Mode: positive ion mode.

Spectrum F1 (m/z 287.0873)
(81.0338, 67) <C5H5O+>,(84.0446, 74) <C4H6NO+>,(85.0287, 15) <C4H5O2+>,(86.0603, 10) <C4H8NO+>,(95.0129, 8) <C5H3O2+>,(96.0445, 16) <C5H6NO+>,(97.0286, 59) <C5H5O2+>,(106.0653, 9) <C7H8N+>,(125.0235, 14) <C6H5O3+>,(130.0501, 63) <C5H8NO3+>,(134.0602, 61) <C8H8NO+>,(136.0760, 11) <C8H10NO+>,(157.0611, 8) <C6H9N2O3+>,(162.0553, 51) <C9H8NO2+>,(178.0502, 9) <C9H8NO3+>,(180.0658, 19) <C9H10NO3+>,(206.0451, 11) <C10H8NO4+>,(208.0609, 100) <C10H10NO4+>,(223.0718, 9) <C10H11N2O4+>,(224.0567, 8) <C10H10NO5+>,(252.0505, 13) <C11H10NO6+>,(270.0606, 10) <C11H12NO7+>
Assignment: Best ion formula, uncertain: C11H15N2O7+. (p = 0.84). It comes off at 2.0 min.

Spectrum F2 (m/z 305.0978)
(79.0545, 13) <C6H7+>,(81.0338, 37) <C5H5O+>,(81.0701, 10) <C6H9+>,(84.0447, 61) <C4H6NO+>,(85.0287, 10) <C4H5O2+>,(93.0701, 17) <C7H9+>,(96.0446, 15) <C5H6NO+>,(97.0286, 44) <C5H5O2+>,(107.0857, 13) <C8H11+>,(121.1015, 13) <C9H13+>,(130.0502, 61) <C5H8NO3+>,(134.0602, 29) <C8H8NO+>,(135.1170, 13) <C10H15+>,(149.1329, 11),(162.0553, 30) <C9H8NO2+>,(180.0658, 12) <C9H10NO3+>,(208.0609, 100) <C10H10NO4+>,(225.0874, 23) <C10H13N2O4+>,(252.0510, 15) <C11H10NO6+>,(270.0615, 13) <C11H12NO7+>,(287.0872, 27) <C11H15N2O7+>,(305.0974, 11) <C11H17N2O8+ (precursor)>
Assignment: Formula only (level 4): C11H16N2O8, [M+H]+. It comes off at 2.1 min.

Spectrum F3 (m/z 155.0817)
(70.0656, 2) <C4H8N+>,(72.9375, 5),(81.0337, 2) <C5H5O+>,(81.0448, 3) <C4H5N2+>,(81.0700, 2) <C6H9+>,(83.0606, 16) <C4H7N2+>,(90.9479, 5),(95.0494, 2) <C6H7O+>,(108.9585, 2),(109.0399, 3) <C5H5N2O+>,(109.0651, 3),(109.0764, 4) <C6H9N2+>,(109.1014, 2),(113.9639, 5),(123.0078, 3),(127.0503, 21) <C5H7N2O2+>,(127.0867, 6) <C6H11N2O+>,(128.9507, 2),(131.9507, 3),(131.9741, 3),(149.9611, 4),(155.0817, 100) <C7H11N2O2+ (precursor)>
Assignment: Composition C7H11N2O2+; not identified further. (p = 1.00). It comes off at 2.2 min.

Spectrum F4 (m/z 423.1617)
(72.0812, 44) <C4H10N+>,(81.0339, 13) <C5H5O+>,(84.0448, 5) <C4H6NO+>,(84.0811, 15) <C5H10N+>,(86.0966, 12) <C5H12N+>,(96.0444, 13) <C5H6NO+>,(114.0917, 23) <C6H12NO+>,(148.0606, 10) <C5H10NO4+>,(150.0916, 100) <C9H12NO+>,(194.0815, 20) <C10H12NO3+>,(212.0922, 11) <C10H14NO4+>,(226.0717, 39) <C10H12NO5+>,(230.1028, 76) <C10H16NO5+>,(247.1287, 17) <C10H19N2O5+>,(248.1134, 41) <C10H18NO6+>,(325.1394, 77) <C15H21N2O6+>,(339.1557, 13),(369.1306, 21) <C16H21N2O8+>,(387.1386, 40) <C16H23N2O9+>,(387.1788, 5),(405.1502, 9) <C16H25N2O10+>,(423.1616, 37) <C16H27N2O11+ (precursor)>
Assignment: C16H27N2O11+; most likely C16H26N2O11 as [M+H]+. No structure assigned. (p = 0.84). It comes off at 2.3 min.

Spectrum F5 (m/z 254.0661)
(81.0338, 11) <C5H5O+>,(96.0446, 12) <C5H6NO+>,(97.0286, 7) <C5H5O2+>,(106.0289, 21) <C6H4NO+>,(108.0445, 14) <C6H6NO+>,(120.0808, 8) <C8H10N+>,(121.0843, 14),(124.0395, 13) <C6H6NO2+>,(134.0239, 22) <C7H4NO2+>,(134.0604, 7) <C8H8NO+>,(136.0396, 77) <C7H6NO2+>,(138.0189, 14) <C6H4NO3+>,(146.0603, 10) <C9H8NO+>,(152.0345, 23) <C7H6NO3+>,(162.0557, 10) <C9H8NO2+>,(164.0709, 8) <C9H10NO2+>,(180.0295, 100) <C8H6NO4+>,(190.0503, 13) <C10H8NO3+>,(206.0452, 19) <C10H8NO4+>,(208.0607, 9) <C10H10NO4+>,(236.0559, 22) <C11H10NO5+>,(254.0662, 67) <C11H12NO6+ (precursor)>
Assignment: Composition C11H12NO6+; not identified further. (p = 0.99). It comes off at 2.5 min.

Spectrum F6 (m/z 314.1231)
(93.0700, 6) <C7H9+>,(96.0445, 8) <C5H6NO+>,(107.0493, 6) <C7H7O+>,(121.0650, 100) <C8H9O+>,(154.0502, 5) <C7H8NO3+>,(278.1024, 24) <C14H16NO5+>,(296.1128, 29) <C14H18NO6+>,(314.1232, 33) <C14H20NO7+ (precursor)>
Assignment: C14H20NO7+; most likely C14H19NO7 as [M+H]+. No structure assigned. (p = 0.82). It comes off at 2.5 min.

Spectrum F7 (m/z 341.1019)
(76.0219, 16) <C2H6NS+>,(84.0446, 10) <C4H6NO+>,(86.0062, 8) <C3H4NS+>,(88.0219, 13) <C3H6NS+>,(88.0395, 19) <C3H6NO2+>,(100.0217, 51) <C4H6NS+>,(102.0552, 70) <C4H8NO2+>,(116.0168, 19) <C4H6NOS+>,(120.0657, 29) <C4H10NO3+>,(142.0327, 11) <C6H8NOS+>,(148.0431, 14) <C5H10NO2S+>,(160.0432, 12) <C6H10NO2S+>,(162.0222, 13) <C5H8NO3S+>,(162.0766, 34) <C6H12NO4+>,(178.0538, 8) <C6H12NO3S+>,(179.0492, 10) <C5H11N2O3S+>,(180.0871, 50) <C6H14NO5+>,(203.0489, 26) <C7H11N2O3S+>,(220.0641, 17) <C8H14NO4S+>,(238.0746, 100) <C8H16NO5S+>,(281.0799, 9) <C9H17N2O6S+>,(341.1024, 73) <C11H21N2O8S+ (precursor)>
Assignment: C11H21N2O8S+; most likely C11H20N2O8S as [M+H]+. No structure assigned. (p = 0.99). It comes off at 2.6 min.
Ranked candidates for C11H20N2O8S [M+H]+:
O=C(O)CNC(=O)C(CS)NCC(=O)C(O)C(O)C(O)CO (in silico) (9%)
O=C(O)CNC(=O)C1CSC(C(O)C(O)C(O)C(O)CO)N1 (in silico) (4%)
other (87%)

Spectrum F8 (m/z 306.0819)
(81.0338, 11) <C5H5O+>,(81.0702, 7) <C6H9+>,(88.0395, 8) <C3H6NO2+>,(93.0337, 32) <C6H5O+>,(93.0699, 11) <C7H9+>,(97.0286, 7) <C5H5O2+>,(107.0856, 8) <C8H11+>,(120.0446, 100) <C7H6NO+>,(130.0500, 7) <C5H8NO3+>,(131.0340, 13) <C5H7O4+>,(135.1169, 8),(138.0553, 16) <C7H8NO2+>,(164.0346, 7) <C8H6NO3+>,(166.0503, 86) <C8H8NO3+>,(174.0391, 7) <C6H8NO5+>,(184.0611, 15) <C8H10NO4+>,(200.0556, 8) <C8H10NO5+>,(226.0709, 8) <C10H12NO5+>,(228.0507, 22) <C9H10NO6+>,(246.0613, 25) <C9H12NO7+>,(288.0714, 14) <C11H14NO8+>,(306.0813, 10) <C11H16NO9+ (precursor)>
Assignment: Best ion formula, uncertain: C11H16NO9+. Another ion of the same compound would help confirm this. (p = 0.61). It comes off at 2.6 min.

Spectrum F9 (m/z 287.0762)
(73.0288, 9) <C3H5O2+>,(81.0338, 7) <C5H5O+>,(83.0130, 9) <C4H3O2+>,(83.0495, 100) <C5H7O+>,(85.0287, 42) <C4H5O2+>,(95.0493, 29) <C6H7O+>,(97.0287, 12) <C5H5O2+>,(107.0493, 7) <C7H7O+>,(109.0287, 9) <C6H5O2+>,(111.0443, 49) <C6H7O2+>,(113.0235, 29) <C5H5O3+>,(123.0078, 12),(123.0444, 11) <C7H7O2+>,(125.0235, 8) <C6H5O3+>,(129.0548, 11) <C6H9O3+>,(137.0238, 13) <C7H5O3+>,(141.0185, 29) <C6H5O4+>,(151.0393, 18) <C8H7O3+>,(157.0500, 22) <C7H9O4+>,(179.0343, 13) <C9H7O4+>,(223.0605, 8) <C11H11O5+>,(241.0710, 7) <C11H13O6+>
Assignment: Best ion formula, uncertain: C12H15O8+. (p = 0.78). It comes off at 2.8 min.

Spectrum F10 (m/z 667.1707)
(211.0582, 4) <C8H12NaO5+>,(229.0688, 12) <C8H14NaO6+>,(327.0690, 15) <C12H16NaO9+>,(345.0802, 100) <C12H18NaO10+>
Assignment: C24H36NaO20+; most likely C12H18O10 as [2M+Na]+. No structure assigned. Another ion of the same compound would help confirm this. (p = 0.92). It comes off at 2.8 min.

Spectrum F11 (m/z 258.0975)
(72.0812, 8) <C4H10N+>,(81.0338, 10) <C5H5O+>,(96.0444, 7) <C5H6NO+>,(97.0287, 9) <C5H5O2+>,(104.1071, 5),(105.0700, 6) <C8H9+>,(150.0916, 100) <C9H12NO+>,(152.0346, 6) <C7H6NO3+>,(194.0819, 6) <C10H12NO3+>,(196.0969, 34) <C10H14NO3+>,(212.0924, 8) <C10H14NO4+>,(234.9513, 5),(258.0967, 32) <C11H16NO6+ (precursor)>
Assignment: Composition C11H16NO6+; not identified further. Likely class: Carboxylic acids and derivatives. Possibly formed in the source. (p = 0.99). It comes off at 3.1 min.

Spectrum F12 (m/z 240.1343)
(95.0605, 5) <C5H7N2+>,(110.0714, 100) <C5H8N3+>,(135.0441, 6),(156.0770, 71) <C6H10N3O2+>,(194.1295, 9) <C10H16N3O+>,(240.1362, 19) <C11H18N3O3+ (precursor)>
Assignment: Level 3: related to the [M+H]+ ion of C4:0 N-Acyl Histidine, CCCC(=O)NC(Cc1c[nH]cn1)C(=O)O, with +CH2 (+14.0157 Da). Likely C11H17N3O3, observed as [M+H]+. Probably one more CH2 (methylated form or homolog); the site is not known. It comes off at 3.2 min.

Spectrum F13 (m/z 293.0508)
(79.0545, 13) <C6H7+>,(81.0701, 100) <C6H9+>,(84.0446, 16) <C4H6NO+>,(93.0699, 16) <C7H9+>,(95.0856, 90) <C7H11+>,(107.0855, 11),(109.1013, 51),(120.9662, 45),(121.1016, 14),(123.1169, 36),(127.0867, 26) <C6H11N2O+>,(135.1169, 14),(136.0758, 24),(137.1327, 14),(152.0320, 33) <C5H7NNaO3+>,(164.0085, 40) <C2H8NNaO4P+>,(173.0922, 24),(182.0814, 13),(195.0742, 63) <C7H12N2NaO3+>,(243.2104, 13),(261.2220, 13),(293.0513, 35) <C7H15N2NaO7P+ (precursor)>
Assignment: C7H15N2NaO7P+; most likely C7H15N2O7P as [M+Na]+. No structure assigned. Another ion of the same compound would help confirm this. (p = 0.93). It comes off at 3.2 min.

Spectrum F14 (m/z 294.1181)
(72.0811, 40) <C4H10N+>,(81.0337, 8) <C5H5O+>,(81.0701, 36) <C6H9+>,(82.0735, 9),(84.0446, 8) <C4H6NO+>,(84.0810, 9) <C5H10N+>,(86.0967, 8) <C5H12N+>,(95.0857, 35) <C7H11+>,(96.0890, 8),(109.1013, 20) <C8H13+>,(114.0915, 21) <C6H12NO+>,(120.0808, 8) <C8H10N+>,(123.1169, 14) <C9H15+>,(150.0916, 100) <C9H12NO+>,(196.0969, 39) <C10H14NO3+>,(212.0919, 19) <C10H14NO4+>,(230.1028, 88) <C10H16NO5+>,(248.1129, 60) <C10H18NO6+>,(258.0973, 99) <C11H16NO6+>,(276.1077, 45) <C11H18NO7+>,(276.1387, 7),(294.1184, 50) <C11H20NO8+ (precursor)>
Assignment: C11H20NO8+; most likely C11H19NO8 as [M+H]+. No structure assigned. (p = 0.91). It comes off at 3.3 min.
Ranked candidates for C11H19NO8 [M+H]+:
CC(C)C(NC(=O)C1OC(O)C(O)C(O)C1O)C(=O)O (in silico) (17%)
CC(C)C(NC(=O)C(O)C(O)C(O)C(O)C=O)C(=O)O (in silico) (3%)
other (80%)

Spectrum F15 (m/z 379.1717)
(86.0967, 81) <C5H12N+>,(96.0445, 53) <C5H6NO+>,(98.0966, 11) <C6H12N+>,(122.0602, 14) <C7H8NO+>,(128.1070, 30) <C7H14NO+>,(164.1072, 56) <C10H14NO+>,(168.0660, 100) <C8H10NO3+>,(184.0609, 11) <C8H10NO4+>,(203.1393, 15) <C9H19N2O3+>,(208.0975, 13) <C11H14NO3+>,(216.1234, 17) <C10H18NO4+>,(226.1079, 16) <C11H16NO4+>,(230.0659, 12) <C9H12NO6+>,(244.1184, 99) <C11H18NO5+>,(262.1290, 55) <C11H20NO6+>,(281.1497, 61) <C14H21N2O4+>,(295.1639, 24),(325.1393, 18) <C15H21N2O6+>,(343.1511, 36) <C15H23N2O7+>,(361.0745, 31),(361.1610, 13) <C15H25N2O8+>,(379.1719, 58) <C15H27N2O9+ (precursor)>
Assignment: C15H27N2O9+; most likely C15H26N2O9 as [M+H]+. No structure assigned. Likely class: Carboxylic acids and derivatives. (p = 0.97). It comes off at 3.3 min.

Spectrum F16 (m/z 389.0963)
(81.0338, 20) <C5H5O+>,(84.0446, 21) <C4H6NO+>,(108.0442, 9) <C6H6NO+>,(109.0286, 16) <C6H5O2+>,(110.0603, 39) <C6H8NO+>,(125.0472, 14),(126.0552, 36) <C6H8NO2+>,(130.0501, 24) <C5H8NO3+>,(134.0601, 8) <C8H8NO+>,(148.0760, 36) <C9H10NO+>,(149.0713, 8) <C8H9N2O+>,(164.0710, 18) <C9H10NO2+>,(176.0711, 38) <C10H10NO2+>,(191.0816, 26) <C10H11N2O2+>,(192.0658, 52) <C10H10NO3+>,(220.0611, 86),(226.0481, 11) <C6H13NO6P+>,(237.0872, 20),(238.0714, 100),(255.0979, 24),(336.0491, 7) <C11H15NO9P+>,(353.0758, 19) <C11H18N2O9P+>
Assignment: C11H22N2O11P+; most likely C11H21N2O11P as [M+H]+. No structure assigned. (p = 0.94). It comes off at 3.7 min.
Ranked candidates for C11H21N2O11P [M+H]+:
NC(=O)CCC(NCC(=O)C(O)C(O)C(O)COP(=O)(O)O)C(=O)O (in silico) (11%)
NC(=O)CCC(N)C(=O)OCC(=O)C(O)C(O)C(O)COP(=O)(O)O (4%)
other (85%)

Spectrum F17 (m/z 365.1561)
(81.0338, 10) <C5H5O+>,(86.0966, 100) <C5H12N+>,(96.0445, 46) <C5H6NO+>,(98.0964, 12) <C6H12N+>,(108.0444, 14) <C6H6NO+>,(128.1070, 30) <C7H14NO+>,(154.0501, 80) <C7H8NO3+>,(164.1073, 57) <C10H14NO+>,(189.0373, 18),(189.1233, 15) <C8H17N2O3+>,(208.0971, 11) <C11H14NO3+>,(216.0503, 10) <C8H10NO6+>,(226.1076, 13) <C11H16NO4+>,(244.1181, 86) <C11H18NO5+>,(262.1286, 46) <C11H20NO6+>,(267.1339, 63) <C13H19N2O4+>,(281.1498, 22),(283.1288, 9) <C13H19N2O5+>,(311.1242, 54) <C14H19N2O6+>,(329.1351, 51) <C14H21N2O7+>,(347.1454, 17) <C14H23N2O8+>,(365.1548, 39) <C14H25N2O9+ (precursor)>
Assignment: C14H25N2O9+; most likely C14H24N2O9 as [M+H]+. No structure assigned. (p = 0.97). It comes off at 3.8 min.
Ranked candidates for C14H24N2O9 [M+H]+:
CC(C)CC(NC(=O)C1OC(O)C(O)C(O)C1O)C(=O)NCC(=O)O (in silico) (15%)
other (85%)

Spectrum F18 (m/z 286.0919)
(106.0289, 15) <C6H4NO+>,(124.0395, 100) <C6H6NO2+>,(250.0713, 6) <C12H12NO5+>,(286.0921, 39) <C12H16NO7+ (precursor)>
Assignment: Composition C12H16NO7+; not identified further. (p = 1.00). It comes off at 3.8 min.
Ranked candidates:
Buchananine, O=C(OCC1OC(O)C(O)C(O)C1O)c1cccnc1 as [M+H]+ (25%)
O=CC(O)C(O)C(O)C(O)COC(=O)c1ccncc1 as [M+H]+ (6%)
O=CC(O)C(O)C(O)C(O)COC(=O)c1cccnc1 as [M+H]+ (5%)
N-Glucosylnicotinate, O=C(O)c1ccc[n+](C2OC(CO)C(O)C(O)C2O)c1 as [M]+ (3%)
other (61%)

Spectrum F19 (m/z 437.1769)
(81.0337, 12) <C5H5O+>,(84.0444, 9) <C4H6NO+>,(86.0966, 57) <C5H12N+>,(96.0445, 48) <C5H6NO+>,(98.0965, 11) <C6H12N+>,(128.1071, 22) <C7H14NO+>,(140.0344, 8) <C6H6NO3+>,(148.0605, 7) <C5H10NO4+>,(164.1073, 65) <C10H14NO+>,(174.9687, 8),(208.0969, 19) <C11H14NO3+>,(226.0716, 36) <C10H12NO5+>,(226.1063, 16),(244.1181, 100) <C11H18NO5+>,(261.1439, 11) <C11H21N2O5+>,(262.1285, 53) <C11H20NO6+>,(290.9796, 7),(339.1555, 73) <C16H23N2O6+>,(383.1461, 22) <C17H23N2O8+>,(401.1560, 42) <C17H25N2O9+>,(419.1653, 9) <C17H27N2O10+>,(437.1765, 53) <C17H29N2O11+ (precursor)>
Assignment: Composition C17H29N2O11+; not identified further. (p = 0.99). It comes off at 3.9 min.

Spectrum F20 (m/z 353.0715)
(71.0131, 92) <C3H3O2+>,(73.0287, 30) <C3H5O2+>,(81.0339, 4) <C5H5O+>,(85.0286, 62) <C4H5O2+>,(97.0286, 100) <C5H5O2+>,(99.0076, 6) <C4H3O3+>,(101.0234, 19) <C4H5O3+>,(103.0391, 9) <C4H7O3+>,(109.0286, 5) <C6H5O2+>,(113.0235, 9) <C5H5O3+>,(127.0391, 41) <C6H7O3+>,(131.0341, 8) <C5H7O4+>,(139.0392, 26) <C7H7O3+>,(141.0183, 19) <C6H5O4+>,(149.0447, 12) <C5H9O5+>,(159.0292, 6) <C6H7O5+>,(160.0759, 7),(177.0399, 12) <C6H9O6+>,(183.0292, 19) <C8H7O5+>,(201.0398, 6) <C8H9O6+>,(268.8905, 6),(272.8872, 7)
Assignment: Composition C12H17O12+; not identified further. (p = 1.00). It comes off at 4.2 min.

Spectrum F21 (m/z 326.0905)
(75.0267, 19) <C3H7S+>,(81.0338, 61) <C5H5O+>,(85.0286, 5) <C4H5O2+>,(87.0267, 7) <C4H7S+>,(97.0286, 8) <C5H5O2+>,(104.0530, 16) <C4H10NS+>,(125.0235, 8) <C6H5O3+>,(133.0320, 42) <C5H9O2S+>,(134.0602, 5) <C8H8NO+>,(141.0185, 5) <C6H5O4+>,(150.0587, 13) <C5H12NO2S+>,(178.0503, 10) <C9H8NO3+>,(214.0712, 9) <C9H12NO5+>,(216.0507, 5) <C8H10NO6+>,(226.0539, 25) <C10H12NO3S+>,(244.0641, 16) <C10H14NO4S+>,(262.0749, 14) <C10H16NO5S+>,(272.0587, 10) <C11H14NO5S+>,(280.0849, 9) <C10H18NO6S+>,(290.0693, 100) <C11H16NO6S+>,(308.0800, 14) <C11H18NO7S+>,(326.0908, 26) <C11H20NO8S+ (precursor)>
Assignment: C11H20NO8S+; most likely C11H19NO8S as [M+H]+. No structure assigned. (p = 0.99). It comes off at 4.3 min.
Ranked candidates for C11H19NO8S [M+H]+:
CSCCC(NC(=O)C1OC(O)C(O)C(O)C1O)C(=O)O (in silico) (17%)
other (83%)

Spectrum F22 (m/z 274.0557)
(70.0290, 5) <C3H4NO+>,(80.0497, 6) <C5H6N+>,(81.0338, 17) <C5H5O+>,(88.0395, 13) <C3H6NO2+>,(95.0493, 52) <C6H7O+>,(96.0445, 31) <C5H6NO+>,(97.0286, 27) <C5H5O2+>,(108.0446, 4) <C6H6NO+>,(120.0445, 13) <C7H6NO+>,(122.0242, 7) <C6H4NO2+>,(122.0602, 100) <C7H8NO+>,(124.0393, 8) <C6H6NO2+>,(138.0552, 5) <C7H8NO2+>,(148.0395, 15) <C8H6NO2+>,(150.0554, 4) <C8H8NO2+>,(152.0345, 43) <C7H6NO3+>,(164.0347, 8) <C8H6NO3+>,(166.0502, 77) <C8H8NO3+>,(194.0451, 75) <C9H8NO4+>,(210.0402, 36) <C9H8NO5+>,(212.0557, 50) <C9H10NO5+>,(274.0563, 17) <C10H12NO8+ (precursor)>
Assignment: Best ion formula, uncertain: C10H12NO8+. (p = 0.50). It comes off at 4.6 min.

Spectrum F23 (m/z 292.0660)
(70.0291, 9) <C3H4NO+>,(71.0132, 8) <C3H3O2+>,(81.0338, 21) <C5H5O+>,(85.0285, 12) <C4H5O2+>,(88.0394, 26) <C3H6NO2+>,(91.0542, 8) <C7H7+>,(95.0493, 39) <C6H7O+>,(96.0445, 31) <C5H6NO+>,(97.0286, 41) <C5H5O2+>,(112.0396, 11) <C5H6NO2+>,(120.0445, 11) <C7H6NO+>,(122.0602, 100) <C7H8NO+>,(148.0394, 18) <C8H6NO2+>,(152.0345, 39) <C7H6NO3+>,(166.0502, 91) <C8H8NO3+>,(194.0450, 87) <C9H8NO4+>,(210.0400, 45) <C9H8NO5+>,(212.0557, 75) <C9H10NO5+>,(228.0512, 8) <C9H10NO6+>,(246.0618, 13) <C9H12NO7+>,(274.0559, 72) <C10H12NO8+>,(292.0703, 23) <C10H14NO9+ (precursor)>
Assignment: The ion is best explained as C10H14NO9+. It comes off at 4.7 min.

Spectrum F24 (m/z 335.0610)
(71.0132, 42) <C3H3O2+>,(73.0288, 19) <C3H5O2+>,(81.0338, 6) <C5H5O+>,(85.0287, 100) <C4H5O2+>,(95.0129, 10) <C5H3O2+>,(97.0286, 39) <C5H5O2+>,(98.9842, 9),(101.0237, 10) <C4H5O3+>,(109.0286, 17) <C6H5O2+>,(113.0236, 19) <C5H5O3+>,(127.0388, 6) <C6H7O3+>,(141.0184, 26) <C6H5O4+>,(172.9528, 13),(179.0340, 5) <C9H7O4+>,(187.0240, 6) <C7H7O6+>,(190.9634, 7),(214.9635, 11),(229.0059, 6),(238.0119, 5),(280.9723, 7),(298.9836, 4),(316.9936, 5)
Assignment: Best ion formula, uncertain: C12H15O11+. (p = 0.50). It comes off at 4.7 min.

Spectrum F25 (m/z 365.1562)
(81.0338, 44) <C5H5O+>,(86.0966, 72) <C5H12N+>,(96.0443, 19) <C5H6NO+>,(97.0288, 14) <C5H5O2+>,(108.0447, 19) <C6H6NO+>,(128.1073, 37) <C7H14NO+>,(135.0805, 13) <C9H11O+>,(152.0346, 12) <C7H6NO3+>,(154.0501, 100) <C7H8NO3+>,(164.1073, 54) <C10H14NO+>,(174.9695, 14),(186.9692, 15),(189.1235, 20) <C8H17N2O3+>,(216.0512, 15) <C8H10NO6+>,(244.1184, 79) <C11H18NO5+>,(262.1290, 32) <C11H20NO6+>,(267.1339, 84) <C13H19N2O4+>,(283.1292, 17) <C13H19N2O5+>,(311.1242, 46) <C14H19N2O6+>,(329.1344, 59) <C14H21N2O7+>,(347.1471, 21),(365.1556, 37) <C14H25N2O9+ (precursor)>
Assignment: C14H25N2O9+; most likely C14H24N2O9 as [M+H]+. No structure assigned. (p = 0.96). It comes off at 4.8 min.
Ranked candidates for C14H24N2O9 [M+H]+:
CC(C)CC(NC(=O)C1OC(O)C(O)C(O)C1O)C(=O)NCC(=O)O (in silico) (15%)
other (85%)

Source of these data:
Source given for the study: Solanum lycopersicum
Acquired on: Q Exactive
Study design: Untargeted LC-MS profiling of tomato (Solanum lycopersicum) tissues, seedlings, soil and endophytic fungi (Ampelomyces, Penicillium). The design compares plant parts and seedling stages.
Extract: methanol-water (1:1)
Method: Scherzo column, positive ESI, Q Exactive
Data set: Tomato Endophyte Positive Mode
